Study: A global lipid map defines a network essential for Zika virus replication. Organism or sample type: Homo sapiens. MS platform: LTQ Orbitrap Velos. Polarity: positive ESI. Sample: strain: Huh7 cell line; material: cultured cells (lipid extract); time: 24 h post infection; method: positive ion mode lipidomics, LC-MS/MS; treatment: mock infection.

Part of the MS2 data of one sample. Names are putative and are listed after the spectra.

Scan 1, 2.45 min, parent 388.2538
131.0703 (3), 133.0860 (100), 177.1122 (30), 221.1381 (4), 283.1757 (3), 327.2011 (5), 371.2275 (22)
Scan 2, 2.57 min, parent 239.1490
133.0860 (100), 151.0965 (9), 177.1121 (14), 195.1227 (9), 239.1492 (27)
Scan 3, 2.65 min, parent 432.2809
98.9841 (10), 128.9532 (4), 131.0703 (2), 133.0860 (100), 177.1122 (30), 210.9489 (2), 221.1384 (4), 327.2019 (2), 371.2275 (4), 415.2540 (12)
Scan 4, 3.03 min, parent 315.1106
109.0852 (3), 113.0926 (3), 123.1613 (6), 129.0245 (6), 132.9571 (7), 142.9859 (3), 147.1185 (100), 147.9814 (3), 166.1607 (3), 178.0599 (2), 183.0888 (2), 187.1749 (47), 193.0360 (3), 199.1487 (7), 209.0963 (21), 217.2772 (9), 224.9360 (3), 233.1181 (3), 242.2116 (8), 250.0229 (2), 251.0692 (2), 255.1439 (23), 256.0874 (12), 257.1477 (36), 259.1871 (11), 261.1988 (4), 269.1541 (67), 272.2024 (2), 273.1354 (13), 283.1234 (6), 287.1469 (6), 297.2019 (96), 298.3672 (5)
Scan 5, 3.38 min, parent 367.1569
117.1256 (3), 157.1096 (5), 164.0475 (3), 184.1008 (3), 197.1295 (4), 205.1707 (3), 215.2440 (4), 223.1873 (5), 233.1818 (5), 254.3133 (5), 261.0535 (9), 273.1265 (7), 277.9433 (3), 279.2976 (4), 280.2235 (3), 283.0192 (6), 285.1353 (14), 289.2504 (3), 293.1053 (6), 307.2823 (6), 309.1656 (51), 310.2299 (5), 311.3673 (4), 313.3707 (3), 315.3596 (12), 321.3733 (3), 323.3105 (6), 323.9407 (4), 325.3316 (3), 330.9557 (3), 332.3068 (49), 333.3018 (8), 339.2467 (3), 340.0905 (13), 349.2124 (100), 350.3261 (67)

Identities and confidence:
1 (388.2538): C16H34O9, seen as [M+NH4]+; assigned to Octaethylene glycol, OCCOCCOCCOCCOCCOCCOCCOCCO. Class: Organooxygen compounds.
Fragment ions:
- 133.0860 = C6H13O3+
- 177.1122 = C8H17O4+
- 327.2011 = C14H31O8+ (C2H7NO lost)
- 371.2275 = C16H35O9+ (NH3 lost)
Chance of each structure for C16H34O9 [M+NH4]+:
- Octaethylene glycol, OCCOCCOCCOCCOCCOCCOCCOCCO: 0.92
- none of these: 0.08
2 (239.1490): C10H22O6, seen as [M+H]+; assigned to pentaethylene glycol, OCCOCCOCCOCCOCCO. Class: Organooxygen compounds.
Fragment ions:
- 133.0860 = C6H13O3+
- 151.0965 = C6H15O4+ (C4H8O2 lost)
- 177.1121 = C8H17O4+ (C2H6O2 lost)
- 195.1227 = C8H19O5+ (C2H4O lost)
- 239.1492 = C10H23O6+ precursor
Chance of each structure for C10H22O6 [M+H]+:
- pentaethylene glycol, OCCOCCOCCOCCOCCO: 0.93
- none of these: 0.07
3 (432.2809): C18H38O10, seen as [M+NH4]+; assigned to Nonaethylene glycol, OCCOCCOCCOCCOCCOCCOCCOCCOCCO. Class: Organooxygen compounds.
Fragment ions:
- 133.0860 = C6H13O3+
- 177.1122 = C8H17O4+
- 415.2540 = C18H39O10+ (NH3 lost)
Chance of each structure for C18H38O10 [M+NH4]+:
- Nonaethylene glycol, OCCOCCOCCOCCOCCOCCOCCOCCOCCO: 0.91
- none of these: 0.09
4 (315.1106): Unknown.
5 (367.1569): Unknown.
